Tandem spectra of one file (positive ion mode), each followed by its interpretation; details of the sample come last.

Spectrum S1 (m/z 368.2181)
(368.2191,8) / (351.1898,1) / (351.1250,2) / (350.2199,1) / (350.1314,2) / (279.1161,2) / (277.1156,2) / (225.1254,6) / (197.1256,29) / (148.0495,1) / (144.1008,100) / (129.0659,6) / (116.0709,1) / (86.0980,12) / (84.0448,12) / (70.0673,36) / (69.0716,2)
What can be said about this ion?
Composition C18H30N3O5+; not identified further. This ion alone may not settle the call. Observed at 15.8 min.
Assigned peaks: 84.0448 = C4H6NO+; 129.0659 = C5H9N2O2+; 144.1008 = C7H14NO2+; 368.2191 = C18H30N3O5+ precursor

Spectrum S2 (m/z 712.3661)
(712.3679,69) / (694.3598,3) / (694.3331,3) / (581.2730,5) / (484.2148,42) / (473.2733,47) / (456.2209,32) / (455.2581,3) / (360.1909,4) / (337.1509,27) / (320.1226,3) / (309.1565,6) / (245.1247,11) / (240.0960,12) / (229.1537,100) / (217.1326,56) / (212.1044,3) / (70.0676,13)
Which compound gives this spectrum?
Ion C35H50N7O9+, likely [M+H]+ of C35H49N7O9; structure open. Class: Polypeptides. Observed at 15.9 min.
Assigned peaks: 217.1326 = C13H17N2O+; 229.1537 = C11H21N2O3+; 245.1247 = C9H17N4O4+; 484.2148 = C19H30N7O8+; 712.3679 = C35H50N7O9+ precursor

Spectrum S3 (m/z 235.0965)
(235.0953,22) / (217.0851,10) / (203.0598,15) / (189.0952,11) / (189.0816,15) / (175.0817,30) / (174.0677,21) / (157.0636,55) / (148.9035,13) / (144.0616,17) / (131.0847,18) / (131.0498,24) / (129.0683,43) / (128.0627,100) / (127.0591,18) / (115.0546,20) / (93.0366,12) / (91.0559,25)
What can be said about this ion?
Composition C13H15O4+; not identified further. Observed at 15.7 min.
Assigned peaks: 115.0546 = C9H7+ (C4H8O4 lost); 128.0627 = C10H8+•; 131.0498 = C9H7O+ (C4H8O3 lost); 131.0847 = C10H11+ (C3H4O4 lost); 157.0636 = C11H9O+ (C2H6O3 lost); 174.0677 = C11H10O2+•; 217.0851 = C13H13O3+ (H2O lost); 235.0953 = C13H15O4+ precursor

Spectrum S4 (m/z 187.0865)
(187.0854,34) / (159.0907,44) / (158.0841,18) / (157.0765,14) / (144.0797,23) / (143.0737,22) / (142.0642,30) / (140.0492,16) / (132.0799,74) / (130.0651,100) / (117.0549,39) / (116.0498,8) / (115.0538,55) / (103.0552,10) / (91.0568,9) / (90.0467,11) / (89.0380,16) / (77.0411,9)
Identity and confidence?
Ion C11H11N2O+, likely [M+H]+ of C11H10N2O; structure open. Observed at 15.8 min.
Assigned peaks: 89.0380 = C7H5+ (C4H6N2O lost); 90.0467 = C7H6+•; 103.0552 = C8H7+ (C3H4N2O lost); 115.0538 = C9H7+ (C2H4N2O lost); 116.0498 = C8H6N+ (C3H5NO lost); 130.0651 = C9H8N+ (C2H3NO lost); 132.0799 = C9H10N+ (C2HNO lost); 140.0492 = C10H6N+ (CH5NO lost); 142.0642 = C10H8N+ (CH3NO lost); 143.0737 = C10H9N+•; 144.0797 = C10H10N+ (HNCO lost); 157.0765 = C10H9N2+ (CH2O lost); 158.0841 = C10H10N2+•; 159.0907 = C10H11N2+ (CO lost); 187.0854 = C11H11N2O+ precursor

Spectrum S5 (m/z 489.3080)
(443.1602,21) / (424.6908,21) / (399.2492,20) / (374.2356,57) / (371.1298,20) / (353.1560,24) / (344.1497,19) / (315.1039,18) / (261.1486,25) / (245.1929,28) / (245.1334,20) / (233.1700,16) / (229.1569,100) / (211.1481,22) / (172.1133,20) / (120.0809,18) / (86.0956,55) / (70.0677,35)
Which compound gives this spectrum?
Composition C26H41N4O5+; not identified further. Observed at 15.7 min.
Assigned peaks: 86.0956 = C5H12N+; 120.0809 = C8H10N+; 172.1133 = C12H14N+; 211.1481 = C16H19+; 229.1569 = C14H19N3+•; 245.1334 = C19H17+; 261.1486 = C16H21O3+; 344.1497 = C19H22NO5+ (C7H19N3 lost); 374.2356 = C25H30N2O+•; 399.2492 = C23H33N3O3+•

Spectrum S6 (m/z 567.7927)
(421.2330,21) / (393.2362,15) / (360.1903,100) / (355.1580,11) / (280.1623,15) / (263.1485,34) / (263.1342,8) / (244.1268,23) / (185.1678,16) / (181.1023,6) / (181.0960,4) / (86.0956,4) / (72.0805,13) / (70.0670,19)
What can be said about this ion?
Unknown. Observed at 16.3 min.

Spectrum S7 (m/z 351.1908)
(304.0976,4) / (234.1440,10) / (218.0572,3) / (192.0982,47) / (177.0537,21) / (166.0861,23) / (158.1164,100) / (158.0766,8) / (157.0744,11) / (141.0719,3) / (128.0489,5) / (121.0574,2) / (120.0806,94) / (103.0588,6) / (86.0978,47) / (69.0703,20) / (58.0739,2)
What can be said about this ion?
Ion C18H27N2O5+, likely [M+H]+ of C18H26N2O5; structure open. Observed at 15.8 min.
Assigned peaks: 69.0703 = C5H9+; 120.0806 = C8H10N+; 128.0489 = C9H6N+; 158.1164 = C8H16NO2+ (C10H11NO3 lost); 166.0861 = C9H12NO2+ (C9H15NO3 lost); 177.0537 = C10H9O3+ (C8H18N2O2 lost)
Chance of each structure for C18H26N2O5 [M+H]+: 0.15 CCC(C)C(NC(=O)C(C)O)C(=O)NC(Cc1ccccc1)C(=O)O (in silico); 0.03 CC(C)CC(NC(=O)C(C)O)C(=O)NC(Cc1ccccc1)C(=O)O (in silico); 0.82 other

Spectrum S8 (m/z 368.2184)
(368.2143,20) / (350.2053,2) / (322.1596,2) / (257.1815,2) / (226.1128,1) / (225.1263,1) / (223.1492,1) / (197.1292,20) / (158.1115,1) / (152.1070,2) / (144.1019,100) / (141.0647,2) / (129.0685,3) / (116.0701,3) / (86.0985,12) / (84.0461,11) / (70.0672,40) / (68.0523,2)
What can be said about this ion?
Ion C18H30N3O5+, likely [M+H]+ of C18H29N3O5; structure open. Class: Carboxylic acids and derivatives. Observed at 16.1 min.
Assigned peaks: 144.1019 = C7H14NO2+; 197.1292 = C10H17N2O2+ (C8H13NO3 lost); 368.2143 = C18H30N3O5+ precursor
Chance of each structure for C18H29N3O5 [M+H]+: 0.10 CCOC(=O)C1CCCN1C(=O)C(NC(=O)C1CCC(=O)N1)C(C)CC (in silico); 0.90 other

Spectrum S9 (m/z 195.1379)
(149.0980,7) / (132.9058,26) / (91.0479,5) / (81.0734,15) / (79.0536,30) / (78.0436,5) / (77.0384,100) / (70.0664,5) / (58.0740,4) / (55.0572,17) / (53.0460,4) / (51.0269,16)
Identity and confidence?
Ion C12H19O2+, likely [M+H]+ of C12H18O2; structure open. Observed at 15.9 min.
Assigned peaks: 77.0384 = C6H5+ (C6H14O2 lost); 79.0536 = C6H7+ (C6H12O2 lost)
Chance of each structure for C12H18O2 [M+H]+: 0.04 6-phenoxyhexan-1-ol, OCCCCCCOc1ccccc1; 0.03 4-hydroxypropofol, CC(C)c1cc(O)cc(C(C)C)c1O; 0.03 1,4-bis(ethoxymethyl)benzene, CCOCc1ccc(COCC)cc1; 0.90 other

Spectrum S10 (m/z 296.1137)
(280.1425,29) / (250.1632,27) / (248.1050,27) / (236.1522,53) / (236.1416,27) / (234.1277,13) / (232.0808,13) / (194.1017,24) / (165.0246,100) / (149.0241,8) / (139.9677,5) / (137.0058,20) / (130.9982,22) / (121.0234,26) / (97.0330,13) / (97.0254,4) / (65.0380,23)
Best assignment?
Unassigned. Observed at 15.6 min.

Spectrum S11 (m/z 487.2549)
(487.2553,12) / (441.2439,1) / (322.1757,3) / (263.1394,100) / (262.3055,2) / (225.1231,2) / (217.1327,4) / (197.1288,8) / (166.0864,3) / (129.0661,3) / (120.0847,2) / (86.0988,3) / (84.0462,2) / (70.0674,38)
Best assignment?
Composition C25H35N4O6+; not identified further. Observed at 16.0 min.
Assigned peaks: 197.1288 = C10H17N2O2+; 217.1327 = C13H17N2O+; 263.1394 = C14H19N2O3+; 487.2553 = C25H35N4O6+ precursor

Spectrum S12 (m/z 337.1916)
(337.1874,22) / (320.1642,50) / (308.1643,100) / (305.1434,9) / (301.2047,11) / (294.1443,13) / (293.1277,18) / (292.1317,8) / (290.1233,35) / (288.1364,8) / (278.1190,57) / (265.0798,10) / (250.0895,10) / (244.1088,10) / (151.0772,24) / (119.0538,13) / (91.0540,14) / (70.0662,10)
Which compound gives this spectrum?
Composition C21H25N2O2+; not identified further. Observed at 16.5 min.
Assigned peaks: 70.0662 = C4H8N+; 91.0540 = C7H7+; 278.1190 = C18H16NO2+ (C3H9N lost); 288.1364 = C20H18NO+ (CH7NO lost); 292.1317 = C19H18NO2+ (C2H7N lost); 293.1277 = C18H17N2O2+ (C3H8 lost); 308.1643 = C20H22NO2+ (CH3N lost); 320.1642 = C21H22NO2+ (NH3 lost); 337.1874 = C21H25N2O2+ precursor

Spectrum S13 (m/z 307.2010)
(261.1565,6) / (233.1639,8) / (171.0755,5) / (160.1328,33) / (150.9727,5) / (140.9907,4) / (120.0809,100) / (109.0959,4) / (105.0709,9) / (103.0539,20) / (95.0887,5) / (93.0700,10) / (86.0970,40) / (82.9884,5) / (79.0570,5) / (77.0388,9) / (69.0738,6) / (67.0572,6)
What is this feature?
Ion C17H27N2O3+, likely [M+H]+ of C17H26N2O3; structure open. Class: Carboxylic acids and derivatives. Observed at 16.6 min.
Assigned peaks: 77.0388 = C6H5+; 86.0970 = C5H12N+; 93.0700 = C7H9+; 103.0539 = C8H7+; 105.0709 = C8H9+; 120.0809 = C8H10N+ (C9H17NO3 lost); 160.1328 = C8H18NO2+ (C9H9NO lost); 171.0755 = C7H11N2O3+ (C10H16 lost); 233.1639 = C14H21N2O+ (C3H6O2 lost)
Chance of each structure for C17H26N2O3 [M+H]+: 0.20 CCOC(=O)C(CC(C)C)NC(=O)C(N)Cc1ccccc1 (in silico); 0.80 other

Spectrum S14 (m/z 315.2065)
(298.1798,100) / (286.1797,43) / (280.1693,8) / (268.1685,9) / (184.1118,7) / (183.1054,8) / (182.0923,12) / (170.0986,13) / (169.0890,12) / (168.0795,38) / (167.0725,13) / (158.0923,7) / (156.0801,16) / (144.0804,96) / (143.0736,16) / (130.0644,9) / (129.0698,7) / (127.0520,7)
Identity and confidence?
Ion C19H27N2O2+, likely [M+H]+ of C19H26N2O2; structure open. Observed at 16.3 min.
Assigned peaks: 129.0698 = C10H9+ (C9H18N2O2 lost); 130.0644 = C9H8N+ (C10H19NO2 lost); 143.0736 = C10H9N+•; 144.0804 = C10H10N+ (C9H17NO2 lost); 156.0801 = C11H10N+ (C8H17NO2 lost); 167.0725 = C12H9N+•; 169.0890 = C12H11N+•; 184.1118 = C13H14N+ (C6H13NO2 lost); 268.1685 = C18H22NO+ (CH5NO lost); 280.1693 = C19H22NO+ (H2O + NH3 lost); 286.1797 = C18H24NO2+ (CH3N lost); 298.1798 = C19H24NO2+ (NH3 lost)
Chance of each structure for C19H26N2O2 [M+H]+: 0.17 O=C(O)CCCCCCCC1NCCc2c1[nH]c1ccccc21 (in silico); 0.83 other

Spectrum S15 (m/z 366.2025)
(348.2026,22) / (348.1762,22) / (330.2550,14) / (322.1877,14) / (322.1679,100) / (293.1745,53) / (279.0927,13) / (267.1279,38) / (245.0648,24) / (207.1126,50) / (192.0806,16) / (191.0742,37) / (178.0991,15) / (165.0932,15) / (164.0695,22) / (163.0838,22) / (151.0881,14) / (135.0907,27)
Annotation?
Unassigned. Observed at 16.1 min.

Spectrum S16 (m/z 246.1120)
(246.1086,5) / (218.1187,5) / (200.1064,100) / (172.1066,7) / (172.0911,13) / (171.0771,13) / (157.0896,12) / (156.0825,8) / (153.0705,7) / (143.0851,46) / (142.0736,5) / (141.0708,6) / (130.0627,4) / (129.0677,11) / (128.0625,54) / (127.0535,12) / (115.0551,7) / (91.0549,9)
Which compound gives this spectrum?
Composition C14H16NO3+; not identified further. Observed at 16.7 min.
Assigned peaks: 91.0549 = C7H7+ (C7H9NO3 lost); 115.0551 = C9H7+ (C5H9NO3 lost); 127.0535 = C10H7+ (C4H9NO3 lost); 128.0625 = C10H8+•; 141.0708 = C11H9+ (C3H7NO3 lost); 143.0851 = C11H11+ (C3H5NO3 lost); 153.0705 = C12H9+ (C2H7NO3 lost); 157.0896 = C11H11N+•; 200.1064 = C13H14NO+ (CH2O2 lost); 218.1187 = C13H16NO2+ (CO lost)

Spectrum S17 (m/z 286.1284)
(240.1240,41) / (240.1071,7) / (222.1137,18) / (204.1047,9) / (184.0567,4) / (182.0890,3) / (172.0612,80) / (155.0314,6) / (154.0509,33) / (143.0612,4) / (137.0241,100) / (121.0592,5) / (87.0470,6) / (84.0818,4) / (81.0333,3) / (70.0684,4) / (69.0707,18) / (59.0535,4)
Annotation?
Ion C13H20NO6+, likely [M+H]+ of C13H19NO6; structure open. Class: Carboxylic acids and derivatives. Observed at 15.9 min.
Assigned peaks: 69.0707 = C5H9+; 84.0818 = C5H10N+; 137.0241 = C7H5O3+ (C6H15NO3 lost); 154.0509 = C7H8NO3+ (C6H12O3 lost); 172.0612 = C7H10NO4+ (C6H10O2 lost); 222.1137 = C12H16NO3+ (CH2O2 + H2O lost); 240.1240 = C12H18NO4+ (CH2O2 lost)

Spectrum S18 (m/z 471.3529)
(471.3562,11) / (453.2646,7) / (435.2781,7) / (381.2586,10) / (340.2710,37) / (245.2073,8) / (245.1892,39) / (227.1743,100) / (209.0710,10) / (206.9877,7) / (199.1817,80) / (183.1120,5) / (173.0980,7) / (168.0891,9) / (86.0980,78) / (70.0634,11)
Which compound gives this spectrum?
Ion C24H47N4O5+, likely [M+H]+ of C24H46N4O5; structure open. Observed at 16.3 min.
Assigned peaks: 183.1120 = C9H15N2O2+; 199.1817 = C11H23N2O+; 209.0710 = C13H9N2O+; 227.1743 = C12H23N2O2+; 245.1892 = C17H25O+; 471.3562 = C24H47N4O5+ precursor

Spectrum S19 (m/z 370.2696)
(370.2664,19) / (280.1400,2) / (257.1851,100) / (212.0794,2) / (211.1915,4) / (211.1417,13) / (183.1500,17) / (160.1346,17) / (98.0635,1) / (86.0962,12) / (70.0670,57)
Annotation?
Ion C19H36N3O4+, likely [M+H]+ of C19H35N3O4; structure open. Class: Carboxylic acids and derivatives. Observed at 16.5 min.
Assigned peaks: 86.0962 = C5H12N+; 183.1500 = C10H19N2O+ (C9H17NO3 lost); 257.1851 = C13H25N2O3+ (C6H11NO lost); 370.2664 = C19H36N3O4+ precursor

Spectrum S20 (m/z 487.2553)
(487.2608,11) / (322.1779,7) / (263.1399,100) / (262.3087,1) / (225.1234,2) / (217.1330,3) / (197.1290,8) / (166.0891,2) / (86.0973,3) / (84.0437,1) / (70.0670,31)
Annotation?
Composition C25H35N4O6+; not identified further. Observed at 16.6 min.
Assigned peaks: 197.1290 = C10H17N2O2+; 263.1399 = C14H19N2O3+; 487.2608 = C25H35N4O6+ precursor

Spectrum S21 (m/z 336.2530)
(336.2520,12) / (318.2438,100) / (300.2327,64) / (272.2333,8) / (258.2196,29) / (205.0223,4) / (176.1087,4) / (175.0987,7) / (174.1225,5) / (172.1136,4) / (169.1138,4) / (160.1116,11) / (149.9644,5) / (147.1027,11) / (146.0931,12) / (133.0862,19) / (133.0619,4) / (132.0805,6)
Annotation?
Ion C20H34NO3+, likely [M+H]+ of C20H33NO3; structure open. Observed at 16.3 min.
Assigned peaks: 132.0805 = C9H10N+; 147.1027 = C7H15O3+ (C13H19N lost); 160.1116 = C11H14N+ (C9H20O3 lost); 300.2327 = C20H30NO+ (2 H2O lost); 318.2438 = C20H32NO2+ (H2O lost); 336.2520 = C20H34NO3+ precursor

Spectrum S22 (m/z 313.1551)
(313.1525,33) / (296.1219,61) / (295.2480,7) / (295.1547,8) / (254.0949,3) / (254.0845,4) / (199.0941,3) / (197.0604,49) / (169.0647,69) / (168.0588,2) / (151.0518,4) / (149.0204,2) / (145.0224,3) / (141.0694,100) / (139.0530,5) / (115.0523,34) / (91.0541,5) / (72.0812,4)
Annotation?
No annotation. Observed at 15.8 min.

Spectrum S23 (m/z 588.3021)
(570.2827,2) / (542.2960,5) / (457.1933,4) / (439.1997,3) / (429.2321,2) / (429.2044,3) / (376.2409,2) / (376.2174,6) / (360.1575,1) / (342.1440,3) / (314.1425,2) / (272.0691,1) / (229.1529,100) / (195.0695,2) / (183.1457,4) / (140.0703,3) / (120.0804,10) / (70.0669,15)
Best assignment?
Ion C29H42N5O8+, likely [M+H]+ of C29H41N5O8; structure open. Observed at 15.8 min.
Assigned peaks: 120.0804 = C8H10N+; 376.2174 = C15H30N5O6+; 542.2960 = C28H40N5O6+ (CH2O2 lost)

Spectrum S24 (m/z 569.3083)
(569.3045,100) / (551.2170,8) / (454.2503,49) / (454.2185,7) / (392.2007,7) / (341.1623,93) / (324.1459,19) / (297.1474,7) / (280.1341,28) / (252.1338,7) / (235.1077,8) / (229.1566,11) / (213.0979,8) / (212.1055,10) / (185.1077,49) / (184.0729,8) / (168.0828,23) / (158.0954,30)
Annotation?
Ion C29H41N6O6+, likely [M+H]+ of C29H40N6O6; structure open. Observed at 15.7 min.
Assigned peaks: 158.0954 = C11H12N+; 185.1077 = C12H13N2+; 213.0979 = C8H13N4O3+; 229.1566 = C14H19N3+•; 235.1077 = C12H15N2O3+; 252.1338 = C12H18N3O3+; 280.1341 = C18H18NO2+; 569.3045 = C29H41N6O6+ precursor

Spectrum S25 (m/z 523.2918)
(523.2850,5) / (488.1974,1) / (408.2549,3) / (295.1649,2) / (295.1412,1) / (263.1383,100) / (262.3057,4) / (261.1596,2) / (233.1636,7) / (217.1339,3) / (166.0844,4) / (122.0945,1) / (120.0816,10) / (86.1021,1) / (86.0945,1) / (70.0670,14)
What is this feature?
Composition C29H39N4O5+; not identified further. Observed at 16.5 min.
Assigned peaks: 120.0816 = C8H10N+; 233.1636 = C14H21N2O+; 263.1383 = C14H19N2O3+

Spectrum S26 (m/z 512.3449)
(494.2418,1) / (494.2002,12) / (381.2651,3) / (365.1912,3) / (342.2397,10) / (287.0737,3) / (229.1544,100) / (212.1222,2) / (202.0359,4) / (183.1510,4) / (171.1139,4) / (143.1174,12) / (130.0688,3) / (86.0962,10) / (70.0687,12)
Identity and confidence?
Ion C25H46N5O6+, likely [M+H]+ of C25H45N5O6; structure open. Observed at 16.2 min.
Assigned peaks: 86.0962 = C5H12N+; 143.1174 = C7H15N2O+; 171.1139 = C8H15N2O2+; 229.1544 = C11H21N2O3+; 342.2397 = C17H32N3O4+ (C8H14N2O2 lost)

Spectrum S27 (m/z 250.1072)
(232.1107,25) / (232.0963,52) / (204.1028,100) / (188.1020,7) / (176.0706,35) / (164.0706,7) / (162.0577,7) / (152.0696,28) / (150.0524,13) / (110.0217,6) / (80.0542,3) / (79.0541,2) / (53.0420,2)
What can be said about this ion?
Ion C13H16NO4+, likely [M+H]+ of C13H15NO4; structure open. Observed at 16.6 min.
Assigned peaks: 152.0696 = C8H10NO2+ (C5H6O2 lost); 164.0706 = C9H10NO2+ (C4H6O2 lost); 176.0706 = C10H10NO2+ (C3H6O2 lost); 204.1028 = C12H14NO2+ (CH2O2 lost); 232.0963 = C13H14NO3+ (H2O lost)

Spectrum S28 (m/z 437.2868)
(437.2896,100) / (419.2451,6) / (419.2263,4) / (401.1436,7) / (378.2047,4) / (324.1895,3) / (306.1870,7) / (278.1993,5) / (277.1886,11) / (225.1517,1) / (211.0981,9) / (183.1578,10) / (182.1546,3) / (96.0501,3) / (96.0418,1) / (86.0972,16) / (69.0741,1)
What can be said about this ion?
No confident match or formula. Observed at 16.1 min.

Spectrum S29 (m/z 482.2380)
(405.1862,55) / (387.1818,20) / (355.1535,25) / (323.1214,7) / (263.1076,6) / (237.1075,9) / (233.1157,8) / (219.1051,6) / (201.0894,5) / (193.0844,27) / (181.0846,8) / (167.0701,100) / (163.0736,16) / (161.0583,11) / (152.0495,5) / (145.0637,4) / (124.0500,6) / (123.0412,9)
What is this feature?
Ion C24H36NO9+, likely [M+NH4]+ of C24H32O9; structure open. Observed at 16.7 min.
Assigned peaks: 145.0637 = C10H9O+; 152.0495 = C11H6N+; 167.0701 = C9H11O3+; 181.0846 = C10H13O3+; 233.1157 = C14H17O3+; 263.1076 = C18H15O2+; 355.1535 = C21H23O5+ (C3H13NO4 lost); 387.1818 = C22H27O6+ (C2H9NO3 lost)
Chance of each structure for C24H32O9 [M+NH4]+: 0.17 COc1cc(CC(CO)C(COC(C)=O)Cc2cc(OC)c(O)c(OC)c2)cc(OC)c1O (in silico); 0.83 other

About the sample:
Source given for the study: vinegar
Acquired on: Agilent 5977B,  TripleTOF5600
Material: commercial vinegar
Project: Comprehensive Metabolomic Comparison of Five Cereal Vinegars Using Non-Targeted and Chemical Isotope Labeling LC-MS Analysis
